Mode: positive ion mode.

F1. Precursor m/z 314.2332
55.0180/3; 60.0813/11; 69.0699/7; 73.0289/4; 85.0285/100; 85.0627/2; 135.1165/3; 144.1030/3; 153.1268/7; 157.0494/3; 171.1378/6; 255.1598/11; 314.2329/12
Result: [M+H]+ of CAR 10:1, C17H31NO4 (rule-based lipid annotation).
Fragment ions: 60.0813 = C3H10N+ | 69.0699 = C5H9+ | 73.0289 = C3H5O2+ | 85.0285 = C4H5O2+ | 153.1268 = C10H17O+ | 171.1378 = C10H19O2+ | 314.2329 = C17H32NO4+ (precursor)

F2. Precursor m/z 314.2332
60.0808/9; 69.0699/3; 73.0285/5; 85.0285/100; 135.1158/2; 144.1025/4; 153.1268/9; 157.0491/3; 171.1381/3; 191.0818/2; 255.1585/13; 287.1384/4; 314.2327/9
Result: Lipid: CAR 10:1 (C17H31NO4, [M+H]+).
Fragment ions: 60.0808 = C3H10N+ | 73.0285 = C3H5O2+ | 85.0285 = C4H5O2+ | 153.1268 = C10H17O+ | 255.1585 = C14H23O4+ | 314.2327 = C17H32NO4+ (precursor)

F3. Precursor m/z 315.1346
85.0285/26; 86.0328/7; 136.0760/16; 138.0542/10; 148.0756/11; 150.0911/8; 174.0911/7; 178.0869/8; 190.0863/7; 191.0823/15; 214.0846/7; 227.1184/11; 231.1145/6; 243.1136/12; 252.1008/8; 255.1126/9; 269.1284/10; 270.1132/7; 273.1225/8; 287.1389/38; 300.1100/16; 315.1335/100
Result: C17H19N2O4+; most likely C17H18N2O4 as [M+H]+. No structure assigned. Confidence 0.74.
Fragment ions: 85.0285 = C4H5O2+ | 136.0760 = C8H10NO+ | 138.0542 = C7H8NO2+ | 148.0756 = C9H10NO+ | 150.0911 = C9H12NO+ | 174.0911 = C11H12NO+ | 178.0869 = C10H12NO2+ | 190.0863 = C11H12NO2+ | 227.1184 = C14H15N2O+ | 252.1008 = C16H14NO2+ | 255.1126 = C15H15N2O2+ | 269.1284 = C16H17N2O2+ | 273.1225 = C15H17N2O3+ | 287.1389 = C16H19N2O3+ | 300.1100 = C16H16N2O4+• | 315.1335 = C17H19N2O4+ (precursor)

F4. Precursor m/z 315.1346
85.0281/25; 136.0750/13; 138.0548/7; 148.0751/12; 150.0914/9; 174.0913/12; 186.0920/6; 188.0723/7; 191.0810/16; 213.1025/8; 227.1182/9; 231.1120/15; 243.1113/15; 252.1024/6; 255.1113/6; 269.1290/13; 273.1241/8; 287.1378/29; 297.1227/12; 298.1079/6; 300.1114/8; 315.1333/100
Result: C17H19N2O4+; most likely C17H18N2O4 as [M+H]+. No structure assigned. Confidence 0.75.
Fragment ions: 85.0281 = C4H5O2+ | 136.0750 = C8H10NO+ | 138.0548 = C7H8NO2+ | 148.0751 = C9H10NO+ | 150.0914 = C9H12NO+ | 174.0913 = C11H12NO+ | 186.0920 = C12H12NO+ | 191.0810 = C10H11N2O2+ | 213.1025 = C13H13N2O+ | 227.1182 = C14H15N2O+ | 231.1120 = C13H15N2O2+ | 252.1024 = C16H14NO2+ | 269.1290 = C16H17N2O2+ | 287.1378 = C16H19N2O3+ | 297.1227 = C17H17N2O3+ | 298.1079 = C17H16NO4+ | 315.1333 = C17H19N2O4+ (precursor)

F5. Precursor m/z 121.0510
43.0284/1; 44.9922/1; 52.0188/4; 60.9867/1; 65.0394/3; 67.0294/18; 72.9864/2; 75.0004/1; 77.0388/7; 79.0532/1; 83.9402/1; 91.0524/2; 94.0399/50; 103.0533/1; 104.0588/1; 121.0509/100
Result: Purine, C5H4N4, [M+H]+, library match (level 2). SMILES c1ncc2nc[nH]c2n1. Class: Imidazopyrimidines.
Fragment ions: 52.0188 = C3H2N+ | 67.0294 = C3H3N2+ | 94.0399 = C4H4N3+ | 121.0509 = C5H5N4+ (precursor)

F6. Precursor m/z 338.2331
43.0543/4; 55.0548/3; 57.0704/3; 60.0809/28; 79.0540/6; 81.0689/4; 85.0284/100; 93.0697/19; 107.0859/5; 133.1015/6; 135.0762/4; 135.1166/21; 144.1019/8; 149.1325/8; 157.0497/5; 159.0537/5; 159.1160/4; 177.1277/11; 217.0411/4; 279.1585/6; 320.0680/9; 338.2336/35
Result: CAR 12:3, C19H31NO4, [M+H]+; acylcarnitine by its class-specific fragments.
Fragment ions: 60.0809 = C3H10N+ | 79.0540 = C6H7+ | 81.0689 = C6H9+ | 85.0284 = C4H5O2+ | 93.0697 = C7H9+ | 107.0859 = C8H11+ | 133.1015 = C10H13+ | 135.1166 = C10H15+ | 144.1019 = C7H14NO2+ | 149.1325 = C11H17+ | 157.0497 = C7H9O4+ | 159.1160 = C12H15+ | 177.1277 = C12H17O+ | 279.1585 = C16H23O4+ | 338.2336 = C19H32NO4+ (precursor)

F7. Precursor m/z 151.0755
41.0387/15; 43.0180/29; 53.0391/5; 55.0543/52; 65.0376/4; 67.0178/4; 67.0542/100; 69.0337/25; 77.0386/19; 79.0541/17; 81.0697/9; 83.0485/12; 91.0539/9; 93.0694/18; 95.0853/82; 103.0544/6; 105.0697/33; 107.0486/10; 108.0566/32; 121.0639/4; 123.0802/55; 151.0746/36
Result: The ion is C9H11O2+. Confidence 1.00.
Fragment ions: 41.0387 = C3H5+ | 43.0180 = C2H3O+ | 53.0391 = C4H5+ | 55.0543 = C4H7+ | 65.0376 = C5H5+ | 67.0542 = C5H7+ | 69.0337 = C4H5O+ | 77.0386 = C6H5+ | 79.0541 = C6H7+ | 81.0697 = C6H9+ | 83.0485 = C5H7O+ | 91.0539 = C7H7+ | 93.0694 = C7H9+ | 95.0853 = C7H11+ | 103.0544 = C8H7+ | 105.0697 = C8H9+ | 107.0486 = C7H7O+ | 108.0566 = C7H8O+• | 121.0639 = C8H9O+ | 123.0802 = C8H11O+ | 151.0746 = C9H11O2+ (precursor)
Chance of each structure for C9H10O2 [M+H]+: CC1=CC(=O)C(C)=C(C)C1=O: 9% | CC=Cc1ccc(C)c(=O)o1 (in silico): 3% | none of these: 88%

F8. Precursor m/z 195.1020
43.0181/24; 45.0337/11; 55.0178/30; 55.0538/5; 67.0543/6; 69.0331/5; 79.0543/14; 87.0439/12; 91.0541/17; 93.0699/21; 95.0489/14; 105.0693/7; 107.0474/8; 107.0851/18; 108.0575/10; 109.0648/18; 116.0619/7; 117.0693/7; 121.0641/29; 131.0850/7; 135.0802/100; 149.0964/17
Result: The ion is C11H15O3+. Confidence 1.00.
Fragment ions: 43.0181 = C2H3O+ | 45.0337 = C2H5O+ | 55.0178 = C3H3O+ | 55.0538 = C4H7+ | 67.0543 = C5H7+ | 69.0331 = C4H5O+ | 79.0543 = C6H7+ | 87.0439 = C4H7O2+ | 91.0541 = C7H7+ | 93.0699 = C7H9+ | 95.0489 = C6H7O+ | 105.0693 = C8H9+ | 107.0851 = C8H11+ | 109.0648 = C7H9O+ | 117.0693 = C9H9+ | 121.0641 = C8H9O+ | 131.0850 = C10H11+ | 135.0802 = C9H11O+ | 149.0964 = C10H13O+

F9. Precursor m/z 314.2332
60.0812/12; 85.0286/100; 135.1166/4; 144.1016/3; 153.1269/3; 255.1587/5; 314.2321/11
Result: C17H32NO4, seen as [M]+: CAR 10:1. Class: acylcarnitine.
Fragment ions: 60.0812 = C3H10N+ | 85.0286 = C4H5O2+ | 135.1166 = C10H15+ | 153.1269 = C10H17O+ | 255.1587 = C14H23O4+ | 314.2321 = C17H32NO4+ (precursor)

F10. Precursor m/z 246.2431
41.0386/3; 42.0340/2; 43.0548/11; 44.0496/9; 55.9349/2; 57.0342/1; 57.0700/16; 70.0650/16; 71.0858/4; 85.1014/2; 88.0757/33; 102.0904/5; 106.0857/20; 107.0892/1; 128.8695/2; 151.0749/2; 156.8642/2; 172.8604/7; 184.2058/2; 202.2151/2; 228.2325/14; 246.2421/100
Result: The ion is C14H32NO2+. Confidence 1.00.
Fragment ions: 41.0386 = C3H5+ | 43.0548 = C3H7+ | 57.0700 = C4H9+ | 71.0858 = C5H11+ | 85.1014 = C6H13+ | 184.2058 = C12H26N+ | 228.2325 = C14H30NO+ | 246.2421 = C14H32NO2+ (precursor)

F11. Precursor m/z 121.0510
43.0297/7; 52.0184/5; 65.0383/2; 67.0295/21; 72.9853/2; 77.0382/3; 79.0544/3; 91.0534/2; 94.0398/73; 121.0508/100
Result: [M+H]+ of Purine (C5H4N4); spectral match. c1ncc2nc[nH]c2n1. Belongs to Organoheterocyclic compounds / Imidazopyrimidines.
Fragment ions: 52.0184 = C3H2N+ | 67.0295 = C3H3N2+ | 94.0398 = C4H4N3+ | 121.0508 = C5H5N4+ (precursor)

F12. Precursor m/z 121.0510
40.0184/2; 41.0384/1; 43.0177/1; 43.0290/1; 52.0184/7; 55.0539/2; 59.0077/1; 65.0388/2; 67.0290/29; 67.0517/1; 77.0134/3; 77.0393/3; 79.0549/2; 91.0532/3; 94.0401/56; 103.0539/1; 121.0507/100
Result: Putatively Purine (C5H4N4, [M+H]+): c1ncc2nc[nH]c2n1. (Organoheterocyclic compounds > Imidazopyrimidines).
Fragment ions: 40.0184 = C2H2N+ | 52.0184 = C3H2N+ | 67.0290 = C3H3N2+ | 77.0134 = C4HN2+ | 94.0401 = C4H4N3+ | 121.0507 = C5H5N4+ (precursor)

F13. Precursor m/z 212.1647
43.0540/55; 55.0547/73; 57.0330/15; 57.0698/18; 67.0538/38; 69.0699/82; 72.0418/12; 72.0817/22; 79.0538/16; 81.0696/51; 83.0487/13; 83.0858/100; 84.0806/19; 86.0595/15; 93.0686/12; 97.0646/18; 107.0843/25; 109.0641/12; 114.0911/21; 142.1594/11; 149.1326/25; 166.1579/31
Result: Level 3: related to the [M+H]+ ion of Azacyclotridecan-2-one, O=C1CCCCCCCCCCCN1, with +O -H2 (+13.9793 Da). Likely C12H21NO2, observed as [M+H]+. The formula is firmer than the structure.
Fragment ions: 55.0547 = C4H7+ | 57.0698 = C4H9+ | 67.0538 = C5H7+ | 69.0699 = C5H9+ | 72.0817 = C4H10N+ | 79.0538 = C6H7+ | 81.0696 = C6H9+ | 83.0487 = C5H7O+ | 83.0858 = C6H11+ | 84.0806 = C5H10N+ | 86.0595 = C4H8NO+ | 97.0646 = C6H9O+ | 109.0641 = C7H9O+ | 114.0911 = C6H12NO+

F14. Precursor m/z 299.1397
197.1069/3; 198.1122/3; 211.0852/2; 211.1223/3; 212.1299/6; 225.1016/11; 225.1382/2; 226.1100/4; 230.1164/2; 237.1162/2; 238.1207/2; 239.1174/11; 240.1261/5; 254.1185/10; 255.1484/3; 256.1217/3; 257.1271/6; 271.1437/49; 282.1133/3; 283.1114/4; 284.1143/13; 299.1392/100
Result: Formula C17H18N2O3 ([M+H]+), rings plus double bonds: 10. No structure assigned.
Fragment ions: 197.1069 = C13H13N2+ | 211.1223 = C14H15N2+ | 212.1299 = C14H16N2+• | 225.1016 = C14H13N2O+ | 230.1164 = C14H16NO2+ | 239.1174 = C15H15N2O+ | 255.1484 = C16H19N2O+ | 271.1437 = C16H19N2O2+ | 284.1143 = C16H16N2O3+• | 299.1392 = C17H19N2O3+ (precursor)

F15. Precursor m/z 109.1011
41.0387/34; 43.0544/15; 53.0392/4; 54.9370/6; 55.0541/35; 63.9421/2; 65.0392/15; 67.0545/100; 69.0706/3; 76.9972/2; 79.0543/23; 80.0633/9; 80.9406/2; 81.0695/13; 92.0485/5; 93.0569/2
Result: The ion is C8H13+. Confidence 0.99.
Fragment ions: 41.0387 = C3H5+ | 43.0544 = C3H7+ | 53.0392 = C4H5+ | 55.0541 = C4H7+ | 65.0392 = C5H5+ | 67.0545 = C5H7+ | 79.0543 = C6H7+ | 81.0695 = C6H9+

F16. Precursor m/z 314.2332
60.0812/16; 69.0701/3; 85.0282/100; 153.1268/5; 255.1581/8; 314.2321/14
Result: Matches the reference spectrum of CAR 10:1: C17H32NO4, ion [M]+. Belongs to acylcarnitine.
Fragment ions: 60.0812 = C3H10N+ | 85.0282 = C4H5O2+ | 153.1268 = C10H17O+ | 255.1581 = C14H23O4+ | 314.2321 = C17H32NO4+ (precursor)

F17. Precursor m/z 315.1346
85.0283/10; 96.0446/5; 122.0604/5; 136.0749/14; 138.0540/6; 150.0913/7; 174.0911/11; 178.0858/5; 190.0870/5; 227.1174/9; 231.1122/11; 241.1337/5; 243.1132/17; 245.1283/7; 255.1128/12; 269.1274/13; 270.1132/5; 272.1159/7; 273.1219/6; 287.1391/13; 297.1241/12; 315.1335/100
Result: C17H19N2O4+; most likely C17H18N2O4 as [M+H]+. No structure assigned. Confidence 0.74.
Fragment ions: 85.0283 = C4H5O2+ | 96.0446 = C5H6NO+ | 122.0604 = C7H8NO+ | 136.0749 = C8H10NO+ | 138.0540 = C7H8NO2+ | 150.0913 = C9H12NO+ | 174.0911 = C11H12NO+ | 178.0858 = C10H12NO2+ | 227.1174 = C14H15N2O+ | 231.1122 = C13H15N2O2+ | 241.1337 = C15H17N2O+ | 243.1132 = C14H15N2O2+ | 245.1283 = C14H17N2O2+ | 255.1128 = C15H15N2O2+ | 269.1274 = C16H17N2O2+ | 272.1159 = C15H16N2O3+• | 287.1391 = C16H19N2O3+ | 315.1335 = C17H19N2O4+ (precursor)

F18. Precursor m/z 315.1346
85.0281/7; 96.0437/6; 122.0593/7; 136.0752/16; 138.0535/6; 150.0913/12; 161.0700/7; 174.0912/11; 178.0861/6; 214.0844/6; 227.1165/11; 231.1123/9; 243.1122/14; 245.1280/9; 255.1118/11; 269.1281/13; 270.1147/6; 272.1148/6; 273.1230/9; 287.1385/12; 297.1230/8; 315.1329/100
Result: C17H19N2O4+; most likely C17H18N2O4 as [M+H]+. No structure assigned. Confidence 0.75.
Fragment ions: 85.0281 = C4H5O2+ | 96.0437 = C5H6NO+ | 122.0593 = C7H8NO+ | 136.0752 = C8H10NO+ | 150.0913 = C9H12NO+ | 161.0700 = C9H9N2O+ | 174.0912 = C11H12NO+ | 178.0861 = C10H12NO2+ | 231.1123 = C13H15N2O2+ | 243.1122 = C14H15N2O2+ | 245.1280 = C14H17N2O2+ | 255.1118 = C15H15N2O2+ | 269.1281 = C16H17N2O2+ | 272.1148 = C15H16N2O3+• | 273.1230 = C15H17N2O3+ | 287.1385 = C16H19N2O3+ | 297.1230 = C17H17N2O3+ | 315.1329 = C17H19N2O4+ (precursor)

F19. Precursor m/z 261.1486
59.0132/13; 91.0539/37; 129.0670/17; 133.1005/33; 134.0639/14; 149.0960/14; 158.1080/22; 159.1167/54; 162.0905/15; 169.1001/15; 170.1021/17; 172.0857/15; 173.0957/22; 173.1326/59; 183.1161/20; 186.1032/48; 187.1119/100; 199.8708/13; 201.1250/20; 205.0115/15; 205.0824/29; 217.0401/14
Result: The ion is C16H21O3+. Confidence 0.95.
Fragment ions: 59.0132 = C2H3O2+ | 91.0539 = C7H7+ | 133.1005 = C10H13+ | 149.0960 = C10H13O+ | 158.1080 = C12H14+• | 159.1167 = C12H15+ | 169.1001 = C13H13+ | 173.0957 = C12H13O+ | 173.1326 = C13H17+ | 183.1161 = C14H15+ | 186.1032 = C13H14O+• | 187.1119 = C13H15O+

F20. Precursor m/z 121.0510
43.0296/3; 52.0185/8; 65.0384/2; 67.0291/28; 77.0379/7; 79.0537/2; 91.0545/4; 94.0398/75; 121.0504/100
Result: C5H4N4, seen as [M+H]+. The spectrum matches Purine, c1ncc2nc[nH]c2n1 (MSI level 2). Regioisomers cannot be ruled out by MS2. Compound class: Organoheterocyclic compounds / Imidazopyrimidines.
Fragment ions: 52.0185 = C3H2N+ | 67.0291 = C3H3N2+ | 94.0398 = C4H4N3+ | 121.0504 = C5H5N4+ (precursor)

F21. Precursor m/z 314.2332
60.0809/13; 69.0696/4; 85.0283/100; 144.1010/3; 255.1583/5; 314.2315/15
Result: Level 3: CAR 10:1 | C17H31NO4 | [M+H]+.
Fragment ions: 60.0809 = C3H10N+ | 69.0696 = C5H9+ | 85.0283 = C4H5O2+ | 255.1583 = C14H23O4+ | 314.2315 = C17H32NO4+ (precursor)

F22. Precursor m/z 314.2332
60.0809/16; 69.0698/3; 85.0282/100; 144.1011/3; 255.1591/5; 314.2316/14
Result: acylcarnitine; CAR 10:1; C17H31NO4; [M+H]+.
Fragment ions: 60.0809 = C3H10N+ | 85.0282 = C4H5O2+ | 255.1591 = C14H23O4+ | 314.2316 = C17H32NO4+ (precursor)

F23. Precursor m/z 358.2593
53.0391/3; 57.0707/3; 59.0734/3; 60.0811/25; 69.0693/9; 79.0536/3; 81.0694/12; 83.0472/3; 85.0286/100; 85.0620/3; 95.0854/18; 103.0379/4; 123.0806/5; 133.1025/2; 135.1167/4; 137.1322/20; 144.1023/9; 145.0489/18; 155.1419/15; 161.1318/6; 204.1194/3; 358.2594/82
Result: [M+H]+ of CAR 12:1;O, C19H35NO5 (rule-based lipid annotation).
Fragment ions: 60.0811 = C3H10N+ | 69.0693 = C5H9+ | 81.0694 = C6H9+ | 85.0286 = C4H5O2+ | 95.0854 = C7H11+ | 103.0379 = C4H7O3+ | 123.0806 = C8H11O+ | 135.1167 = C10H15+ | 137.1322 = C10H17+ | 144.1023 = C7H14NO2+ | 145.0489 = C6H9O4+ | 155.1419 = C10H19O+ | 161.1318 = C12H17+ | 358.2594 = C19H36NO5+ (precursor)

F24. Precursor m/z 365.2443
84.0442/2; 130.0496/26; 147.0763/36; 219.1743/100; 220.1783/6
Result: C20H33N2O4+; most likely C20H32N2O4 as [M+H]+. No structure assigned. Likely class: Carboxylic acids and derivatives. Confidence 0.99.
Fragment ions: 130.0496 = C5H8NO3+ | 147.0763 = C5H11N2O3+ | 219.1743 = C15H23O+
Chance of each structure for C20H32N2O4 [M+H]+: CC(C)(C)c1cc(CNC(CCC(N)=O)C(=O)O)cc(C(C)(C)C)c1O (in silico): 22% | none of these: 78%

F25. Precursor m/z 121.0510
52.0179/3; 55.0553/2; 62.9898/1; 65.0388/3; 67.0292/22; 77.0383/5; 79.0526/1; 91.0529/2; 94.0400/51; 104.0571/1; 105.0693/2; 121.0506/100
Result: [M+H]+, C5H4N4, c1nc2cncnc2[nH]1, Purine [level 2]. (Organoheterocyclic compounds > Imidazopyrimidines).
Fragment ions: 52.0179 = C3H2N+ | 67.0292 = C3H3N2+ | 94.0400 = C4H4N3+ | 121.0506 = C5H5N4+ (precursor)

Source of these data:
Organism: Homo sapiens
Instrument: 6545 Q-TOF LC/MS
Dose: 25 uL injection
Dataset: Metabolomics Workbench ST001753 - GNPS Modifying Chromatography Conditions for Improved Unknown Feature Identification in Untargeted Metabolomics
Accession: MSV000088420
